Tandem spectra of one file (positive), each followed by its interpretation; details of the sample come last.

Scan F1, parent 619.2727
166.086  447 <C9H12NO2+>
259.107  162 <C14H15N2O3+>
285.123  999 <C16H17N2O3+>
287.139  63 <C16H19N2O3+>
311.102  240 <C17H15N2O4+>
313.118  58 <C17H17N2O4+>
329.113  102 <C17H17N2O5+>
418.175  77 <C24H24N3O4+>
432.191  80 <C25H26N3O4+>
435.179  101 <C26H27O6+>
436.186  272 <C24H26N3O5+>
448.186  230 <C25H26N3O5+>
450.201  676 <C25H28N3O5+>
451.208  80 <C22H31N2O8+>
462.165  157 <C25H24N3O6+>
476.181  421 <C26H26N3O6+>
477.189  88 <C28H29O7+>
583.253  68 <C33H35N4O6+ (loss of 2 H2O)>
C33H39N4O8+; most likely C33H38N4O8 as [M+H]+. No structure assigned. Class: Tetrapyrroles and derivatives. Confidence 0.97. Observed at 4.0 min.

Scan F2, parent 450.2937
81.070  16 <C6H9+>
93.070  12
95.060  33 <C5H7N2+>
107.049  14
110.071  182 <C5H8N3+>
112.087  51 <C5H10N3+>
113.071  12
125.096  12
156.077  232 <C6H10N3O2+>
389.281  15 <C23H37N2O3+ (loss of CH3NO2)>
403.081  13
404.084  14
404.290  346 <C23H38N3O3+ (loss of CH2O2)>
405.273  22 <C23H37N2O4+ (loss of CH3NO)>
406.306  58 <C23H40N3O3+ (loss of CO2)>
432.284  15 <C24H38N3O4+ (loss of H2O)>
433.091  13
450.296  999 <C24H40N3O5+ precursor>
C24H40N3O5+; most likely C24H39N3O5 as [M+H]+. No structure assigned. Class: Carboxylic acids and derivatives. Confidence 0.72. Observed at 4.2 min.

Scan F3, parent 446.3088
101.060  31
142.086  104 <C7H12NO2+>
160.097  999 <C7H14NO3+>
230.175  42 <C12H24NO3+>
260.185  175 <C13H26NO4+>
332.206  58 <C16H30NO6+>
446.314  49 <C23H44NO7+ precursor>
Tentative composition C23H44NO7+. Confidence 0.54. Observed at 4.2 min.
Candidates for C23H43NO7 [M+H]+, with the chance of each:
  CCC1CCC(C)C(OC2C(C)CC(C)C(OC3OCC(C)(O)C(NC)C3O)C2O)O1: 0.33
  other: 0.67

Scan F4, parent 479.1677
99.044  117 <C5H7O2+>
109.065  113 <C7H9O+>
123.044  140 <C7H7O2+>
133.065  507 <C9H9O+>
149.060  999 <C9H9O2+>
161.059  103 <C10H9O2+>
163.039  138 <C9H7O3+>
253.085  461 <C16H13O3+>
261.090  171 <C18H13O2+>
267.102  102 <C17H15O3+>
269.190  166
279.101  478 <C18H15O3+>
285.185  140
295.096  504 <C18H15O4+>
311.090  234 <C18H15O5+>
407.126  111 <C27H19O4+ (loss of H8O4)>
425.138  275 <C27H21O5+ (loss of 3 H2O)>
443.149  328 <C27H23O6+ (loss of 2 H2O)>
Composition C27H27O8+; not identified further. Confidence 0.97. Observed at 4.2 min.

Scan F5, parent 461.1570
123.044  76 <C7H7O2+>
147.044  123 <C9H7O2+>
149.060  999 <C9H9O2+>
161.059  61 <C10H9O2+>
225.091  120 <C15H13O2+>
249.091  57 <C17H13O2+>
253.086  141 <C16H13O3+>
267.101  149 <C17H15O3+>
271.096  63 <C16H15O4+>
277.086  86 <C18H13O3+>
278.093  71
279.101  134 <C18H15O3+>
295.096  454 <C18H15O4+>
397.143  43 <C26H21O4+ (loss of CH2O2 + H2O)>
407.127  103 <C27H19O4+ (loss of 3 H2O)>
425.138  112 <C27H21O5+ (loss of 2 H2O)>
425.268  43
443.149  123 <C27H23O6+ (loss of H2O)>
Composition C27H25O7+; not identified further. Confidence 0.95. Observed at 4.2 min.

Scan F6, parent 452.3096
84.081  15 <C5H10N+>
93.070  11 <C7H9+>
95.060  38 <C5H7N2+>
95.085  16 <C7H11+>
109.065  18 <C7H9O+>
110.071  210 <C5H8N3+>
112.087  59 <C5H10N3+>
119.086  16 <C9H11+>
125.096  12 <C8H13O+>
127.050  16 <C5H7N2O2+>
145.101  28 <C11H13+>
156.077  266 <C6H10N3O2+>
406.306  263 <C23H40N3O3+ (loss of CH2O2)>
407.296  12
408.322  46 <C23H42N3O3+ (loss of CO2)>
433.259  12
434.257  16
452.312  999 <C24H42N3O5+ precursor>
C24H42N3O5+; most likely C24H41N3O5 as [M+H]+. No structure assigned. Class: Carboxylic acids and derivatives. Confidence 0.91. Observed at 4.2 min.
Candidates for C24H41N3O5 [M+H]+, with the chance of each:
  O=C(O)CCCCCCCCCCCCCCCCC(=O)NC(Cc1cnc[nH]1)C(=O)O (in silico): 0.12
  O=C(CCCCCCCC1OC1CCCCCCCCO)NC(Cc1cnc[nH]1)C(=O)O (in silico): 0.04
  other: 0.84

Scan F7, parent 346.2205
71.049  67 <C4H7O+>
81.070  159 <C6H9+>
98.060  191 <C5H8NO+>
109.065  71 <C7H9O+>
109.101  68 <C8H13+>
116.071  999 <C5H10NO2+>
123.080  95 <C8H11O+>
134.081  362 <C5H12NO3+>
136.039  459 <C7H6NO2+>
149.096  71 <C10H13O+>
273.167  168
285.112  238
286.115  94
291.194  158
292.189  175 <C17H26NO3+ (loss of 3 H2O)>
299.103  88
310.202  681 <C17H28NO4+ (loss of 2 H2O)>
328.212  557 <C17H30NO5+ (loss of H2O)>
C17H32NO6+; most likely C17H31NO6 as [M+H]+. No structure assigned. Confidence 0.92. Observed at 4.3 min.

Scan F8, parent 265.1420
81.070  237 <C6H9+>
95.085  238 <C7H11+>
107.085  177 <C8H11+>
109.101  179
121.101  157 <C9H13+>
123.080  160 <C8H11O+>
145.101  159 <C11H13+>
173.132  197 <C13H17+ (loss of C2H4O4)>
179.016  326
183.116  175 <C14H15+ (loss of CH6O4)>
191.143  222 <C13H19O+ (loss of C2H2O3)>
201.073  260
201.127  466 <C14H17O+ (loss of CH2O2 + H2O)>
205.122  350 <C13H17O2+ (loss of C2H4O2)>
219.138  606 <C14H19O2+ (loss of CH2O2)>
237.149  165 <C14H21O3+ (loss of CO)>
247.132  999 <C15H19O3+ (loss of H2O)>
265.143  183 <C15H21O4+ precursor>
C15H20O4, [M+H]+: CC(C(=O)O)=C1CCC2(C)CCC(=O)C(C)C2C1=O or an isomer (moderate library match). Observed at 4.3 min.

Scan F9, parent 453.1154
107.049  197 <C7H7O+>
123.044  424 <C7H7O2+>
137.023  122 <C7H5O3+>
149.060  108 <C9H9O2+>
153.018  882 <C7H5O4+>
156.077  120
171.029  96 <C7H7O5+>
283.096  180 <C17H15O4+>
287.055  223 <C15H11O6+>
298.047  94
299.055  181 <C16H11O6+>
311.054  165 <C17H11O6+>
312.062  435 <C17H12O6+•>
313.070  230 <C17H13O6+>
325.071  106 <C18H13O6+>
327.086  343 <C18H15O6+>
417.097  161 <C24H17O7+ (loss of 2 H2O)>
435.107  999 <C24H19O8+ (loss of H2O)>
C24H21O9+; most likely C24H20O9 as [M+H]+. No structure assigned. Confidence 0.99. Observed at 4.3 min.

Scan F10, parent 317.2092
81.070  863 <C6H9+>
93.070  470 <C7H9+>
95.085  728 <C7H11+>
105.070  464 <C8H9+>
107.085  877 <C8H11+>
109.101  712 <C8H13+>
119.085  650 <C9H11+>
121.101  690 <C9H13+>
125.096  808 <C8H13O+>
133.101  924 <C10H13+>
151.112  999 <C10H15O+>
159.117  568 <C12H15+>
161.096  501 <C11H13O+>
173.132  717 <C13H17+>
201.127  482 <C14H17O+>
243.107  731
261.118  928
317.209  882 <C20H29O3+ precursor>
Composition C20H29O3+; not identified further. Confidence 1.00. Observed at 4.3 min.
Candidates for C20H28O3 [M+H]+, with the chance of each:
  hydroxyretinoate, CC(C=CC1=C(C)C(O)CCC1(C)C)=CC=CC(C)=CC(=O)O: 0.37
  other: 0.63

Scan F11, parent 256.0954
165.070  46 <C13H9+ (loss of C2H5NO3)>
182.096  670 <C13H12N+ (loss of C2H2O3)>
210.091  409 <C14H12NO+ (loss of CH2O2)>
228.102  999 <C14H14NO2+ (loss of CO)>
C15H14NO3+; most likely C15H13NO3 as [M+H]+. No structure assigned. Confidence 0.80. Observed at 4.4 min.
Candidates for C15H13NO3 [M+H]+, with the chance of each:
  O=Cc1ccc2n1C(Cc1ccccc1)C(=O)OC2: 0.31
  other: 0.69

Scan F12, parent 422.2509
81.070  62 <C6H9+>
100.076  129 <C5H10NO+>
107.085  87 <C8H11+>
125.096  54 <C8H13O+>
127.050  101
168.066  74 <C8H10NO3+>
201.127  56 <C14H17O+>
204.138  336 <C13H18NO+>
216.138  38
232.133  92 <C14H18NO2+>
241.159  39
312.232  158 <C21H30NO+>
322.216  101 <C22H28NO+>
340.227  999 <C22H30NO2+ (loss of CH6O4)>
358.239  116 <C22H32NO3+ (loss of CH2O2 + H2O)>
368.222  210 <C23H30NO3+ (loss of 3 H2O)>
386.236  110
404.245  101 <C23H34NO5+ (loss of H2O)>
C23H36NO6+; most likely C23H35NO6 as [M+H]+. No structure assigned. Confidence 0.88. Observed at 4.5 min.

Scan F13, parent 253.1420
55.055  65 <C4H7+>
69.034  117 <C4H5O+>
81.070  139 <C6H9+>
83.085  126 <C6H11+>
93.070  54 <C7H9+>
95.085  68 <C7H11+>
104.107  71
111.080  52 <C7H11O+>
137.060  999 <C8H9O2+>
161.059  75
175.075  137 <C11H11O2+ (loss of C3H10O2)>
179.107  60 <C11H15O2+ (loss of C3H6O2)>
189.054  50
189.090  51 <C12H13O2+ (loss of C2H8O2)>
191.106  194 <C12H15O2+ (loss of C2H6O2)>
217.122  835 <C14H17O2+ (loss of 2 H2O)>
235.132  183 <C14H19O3+ (loss of H2O)>
253.143  66 <C14H21O4+ precursor>
C14H21O4+; most likely C14H20O4 as [M+H]+. No structure assigned. Confidence 0.91. Observed at 4.5 min.

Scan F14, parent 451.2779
81.070  27 <C6H9+>
95.085  21
111.055  171 <C5H7N2O+>
121.101  19
125.096  24 <C8H13O+>
136.062  21
157.061  527 <C6H9N2O3+>
405.275  94 <C23H37N2O4+ (loss of CH2O2)>
433.266  42
451.279  999 <C24H39N2O6+ precursor>
Composition C24H39N2O6+; not identified further. Confidence 0.97. Observed at 4.6 min.

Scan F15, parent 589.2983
343.128  54 <C18H19N2O5+>
384.189  81
390.181  45 <C23H24N3O3+>
392.196  75 <C23H26N3O3+>
406.211  68 <C24H28N3O3+>
450.202  302 <C25H28N3O5+>
464.217  856 <C26H30N3O5+>
465.225  999
466.233  205 <C26H32N3O5+>
589.303  48 <C33H41N4O6+ precursor>
C33H41N4O6+; most likely C33H40N4O6 as [M+H]+. No structure assigned. Class: Tetrapyrroles and derivatives. Confidence 0.95. Observed at 4.6 min.
Candidates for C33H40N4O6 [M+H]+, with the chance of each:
  CC=C1C(=CC2=NC(=Cc3[nH]c(CC4NC(=O)C(CC)=C4C)c(C)c3CCC(=O)O)C(CCC(=O)O)=C2C)NC(=O)C1C (in silico): 0.13
  other: 0.87

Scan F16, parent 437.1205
107.049  65 <C7H7O+>
123.044  71 <C7H7O2+>
133.065  81 <C9H9O+>
137.023  42 <C7H5O3+>
147.080  32
153.018  999 <C7H5O4+>
171.029  69 <C7H7O5+>
267.101  135 <C17H15O3+>
285.112  115 <C17H17O4+>
287.054  46 <C15H11O6+>
299.055  41 <C16H11O6+>
311.054  38
311.091  102 <C18H15O5+>
312.062  76
419.112  260 <C24H19O7+ (loss of H2O)>
Composition C24H21O8+; not identified further. Confidence 0.96. Observed at 4.6 min.

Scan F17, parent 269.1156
107.049  43 <C7H7O+>
121.065  106 <C8H9O+>
175.075  999 <C11H11O2+ (loss of C6H6O)>
227.107  39
251.106  545 <C17H15O2+ (loss of H2O)>
269.116  652 <C17H17O3+ precursor>
Composition C17H17O3+; not identified further. Confidence 1.00. Observed at 4.6 min.

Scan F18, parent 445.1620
107.049  287 <C7H7O+>
133.065  737 <C9H9O+>
145.065  157 <C10H9O+>
159.080  94 <C11H11O+>
249.090  51 <C17H13O2+>
253.085  971 <C16H13O3+>
255.101  55 <C16H15O3+>
261.091  277 <C18H13O2+>
279.101  999 <C18H15O3+>
291.101  69 <C19H15O3+>
293.117  81 <C19H17O3+>
295.096  284 <C18H15O4+>
381.147  66 <C26H21O3+ (loss of CH2O2 + H2O)>
391.132  171 <C27H19O3+ (loss of 3 H2O)>
399.157  59 <C26H23O4+ (loss of CH2O2)>
409.143  244 <C27H21O4+ (loss of 2 H2O)>
427.153  292 <C27H23O5+ (loss of H2O)>
445.163  129 <C27H25O6+ precursor>
C27H25O6+; most likely C27H24O6 as [M+H]+. No structure assigned. Confidence 0.94. Observed at 4.6 min.

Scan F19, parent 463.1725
85.065  102 <C5H9O+>
107.049  330 <C7H7O+>
113.059  109 <C6H9O2+>
133.065  884 <C9H9O+>
145.065  135 <C10H9O+>
159.080  100 <C11H11O+>
253.085  987 <C16H13O3+>
261.090  278 <C18H13O2+>
269.190  99
279.101  999 <C18H15O3+>
285.185  128
287.200  91
295.096  333 <C18H15O4+>
391.131  188 <C27H19O3+ (loss of H8O4)>
409.143  224 <C27H21O4+ (loss of 3 H2O)>
427.153  297 <C27H23O5+ (loss of 2 H2O)>
427.283  69
445.164  156 <C27H25O6+ (loss of H2O)>
Tentative composition C27H27O7+. Confidence 0.87. Observed at 4.6 min.

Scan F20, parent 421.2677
81.045  157 <C4H5N2+>
81.070  28
83.060  28
95.085  27
127.050  876 <C5H7N2O2+>
375.264  361 <C22H35N2O3+ (loss of CH2O2)>
403.258  125 <C23H35N2O4+ (loss of H2O)>
421.269  999 <C23H37N2O5+ precursor>
Composition C23H37N2O5+; not identified further. Confidence 0.93. Observed at 4.7 min.

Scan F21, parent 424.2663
95.085  158 <C7H11+>
100.076  870 <C5H10NO+>
107.086  137 <C8H11+>
127.050  439
133.101  140 <C10H13+>
135.080  337 <C9H11O+>
231.138  176 <C15H19O2+>
234.148  999 <C14H20NO2+>
261.184  299 <C17H25O2+>
263.200  205 <C17H27O2+>
271.170  228
289.178  297 <C18H25O3+>
330.207  302 <C20H28NO3+ (loss of C3H10O3)>
342.242  139 <C22H32NO2+ (loss of CH6O4)>
360.253  140 <C22H34NO3+ (loss of CH2O2 + H2O)>
370.237  609 <C23H32NO3+ (loss of 3 H2O)>
388.248  599 <C23H34NO4+ (loss of 2 H2O)>
406.258  582 <C23H36NO5+ (loss of H2O)>
Tentative composition C23H38NO6+. Confidence 0.63. Observed at 4.7 min.

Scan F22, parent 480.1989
85.065  132 <C5H9O+>
107.049  177 <C7H7O+>
133.065  405 <C9H9O+>
191.106  408 <C12H15O2+>
253.086  480 <C16H13O3+>
261.090  132 <C18H13O2+>
265.158  113 <C19H21O+>
269.189  144 <C19H25O+>
279.101  999 <C18H15O3+>
283.169  229 <C19H23O2+>
287.200  208
295.096  261 <C18H15O4+>
301.178  254 <C19H25O3+>
391.130  160
409.143  282 <C27H21O4+ (loss of H9NO3)>
427.153  903 <C27H23O5+ (loss of 2 H2O + NH3)>
445.164  577 <C27H25O6+ (loss of H2O + NH3)>
461.285  124
C27H30NO7+; most likely C27H26O7 as [M+NH4]+. No structure assigned. Confidence 0.98. Observed at 4.7 min.

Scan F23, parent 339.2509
69.070  132 <C5H9+>
81.070  236 <C6H9+>
95.085  285 <C7H11+>
97.101  144 <C7H13+>
107.085  129 <C8H11+>
109.101  237 <C8H13+>
121.101  145 <C9H13+>
147.117  159 <C11H15+>
149.132  141 <C11H17+>
161.132  122 <C12H17+>
165.127  138 <C11H17O+>
173.132  145 <C13H17+>
187.148  155
191.143  156 <C13H19O+>
267.210  146 <C20H27+ (loss of H8O4)>
285.221  369 <C20H29O+ (loss of 3 H2O)>
303.231  999 <C20H31O2+ (loss of 2 H2O)>
321.242  166 <C20H33O3+ (loss of H2O)>
Composition C20H35O4+; not identified further. Confidence 1.00. Observed at 4.7 min.

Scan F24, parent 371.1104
85.065  84 <C5H9O+>
111.044  38
125.096  41 <C8H13O+>
129.054  54 <C6H9O3+>
299.055  185 <C16H11O6+ (loss of C4H8O)>
311.091  44 <C18H15O5+ (loss of C2H4O2)>
335.090  36
353.101  999 <C20H17O6+ (loss of H2O)>
353.248  48
371.112  250 <C20H19O7+ precursor>
C20H19O7+; most likely C20H18O7 as [M+H]+. No structure assigned. Confidence 0.95. Observed at 4.8 min.

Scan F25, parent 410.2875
81.070  207 <C6H9+>
95.049  172 <C6H7O+>
95.085  274 <C7H11+>
100.075  253 <C5H10NO+>
101.060  202 <C5H9O2+>
107.086  150 <C8H11+>
109.101  271 <C8H13+>
112.076  417 <C6H10NO+>
118.086  651 <C5H12NO2+>
140.071  120 <C7H10NO2+>
168.102  179 <C9H14NO2+>
186.112  144 <C9H16NO3+>
186.149  999 <C10H20NO2+>
224.140  279 <C13H20O3+•>
275.201  162 <C18H27O2+>
374.268  140 <C23H36NO3+ (loss of 2 H2O)>
392.280  139 <C23H38NO4+ (loss of H2O)>
410.290  917 <C23H40NO5+ precursor>
Tentative composition C23H40NO5+. Confidence 0.70. Observed at 4.8 min.

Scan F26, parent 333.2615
60.045  460
67.054  377 <C5H7+>
81.070  966 <C6H9+>
95.085  999 <C7H11+>
107.085  242 <C8H11+>
109.101  625 <C8H13+>
121.101  405 <C9H13+>
123.117  411 <C9H15+>
133.101  218 <C10H13+>
135.117  330 <C10H15+>
145.101  236 <C11H13+>
147.117  314 <C11H15+>
167.071  310
173.132  220 <C13H17+>
261.220  452 <C18H29O+ (loss of H8O4)>
269.189  469
279.232  641 <C18H31O2+ (loss of 3 H2O)>
315.195  421
C18H37O5+; most likely C18H36O5 as [M+H]+. No structure assigned. Class: Fatty Acyls. Confidence 0.95. Observed at 4.8 min.

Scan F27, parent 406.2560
81.070  82 <C6H9+>
100.076  942 <C5H10NO+>
119.085  89 <C9H11+>
147.081  123 <C10H11O+>
159.080  319 <C11H11O+>
161.096  115 <C11H13O+>
203.070  137 <C12H11O3+>
243.175  117 <C17H23O+>
261.185  321 <C17H25O2+>
271.169  353 <C18H23O2+>
289.179  332 <C18H25O3+>
342.245  120
344.223  130 <C21H30NO3+ (loss of C2H6O2)>
352.228  102 <C23H30NO2+ (loss of 3 H2O)>
360.253  204 <C22H34NO3+ (loss of CH2O2)>
370.237  819 <C23H32NO3+ (loss of 2 H2O)>
388.248  999 <C23H34NO4+ (loss of H2O)>
406.259  599 <C23H36NO5+ precursor>
Composition C23H36NO5+; not identified further. Confidence 0.99. Observed at 4.9 min.

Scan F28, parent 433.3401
95.085  46 <C7H11+>
109.101  50 <C8H13+>
135.116  57 <C10H15+>
147.117  43 <C11H15+>
149.132  71 <C11H17+>
161.132  49 <C12H17+>
163.148  44 <C12H19+>
175.148  47 <C13H19+>
215.179  61 <C16H23+>
221.153  51 <C14H21O2+>
247.169  77 <C16H23O2+>
261.184  47 <C17H25O2+>
275.200  57 <C18H27O2+>
321.257  53 <C24H33+>
339.267  75 <C24H35O+ (loss of C2H10N2O2)>
357.278  819 <C24H37O2+ (loss of C2H8N2O)>
374.305  999 <C24H40NO2+ (loss of C2H5NO)>
392.315  192 <C24H42NO3+ (loss of C2H3N)>
Composition C26H45N2O3+; not identified further. This ion alone may not settle the call. Confidence 0.90. Observed at 4.9 min.

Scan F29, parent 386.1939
107.049  200 <C7H7O+>
133.065  592 <C9H9O+>
136.039  88 <C7H6NO2+>
145.065  75 <C10H9O+>
147.080  999 <C10H11O+>
154.050  145 <C7H8NO3+>
157.065  232 <C11H9O+>
159.080  90 <C11H11O+>
173.097  67 <C12H13O+>
182.045  435 <C8H8NO4+>
187.112  147 <C13H15O+>
199.111  86 <C14H15O+>
213.127  185 <C15H17O+>
239.143  280 <C17H19O+>
323.164  154 <C21H23O3+ (loss of CH5NO2)>
340.191  195 <C21H26NO3+ (loss of CH2O2)>
369.169  99 <C22H25O5+ (loss of NH3)>
386.195  87 <C22H28NO5+ precursor>
Composition C22H28NO5+; not identified further. Confidence 0.97. Observed at 5.0 min.

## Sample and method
Sample origin: Capra hircus
Acquired on: Q Exactive
Study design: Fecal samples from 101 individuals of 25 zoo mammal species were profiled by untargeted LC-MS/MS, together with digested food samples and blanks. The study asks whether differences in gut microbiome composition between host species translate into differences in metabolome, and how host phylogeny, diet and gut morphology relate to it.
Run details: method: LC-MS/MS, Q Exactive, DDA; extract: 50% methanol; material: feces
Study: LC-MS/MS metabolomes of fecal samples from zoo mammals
Tags: Feces
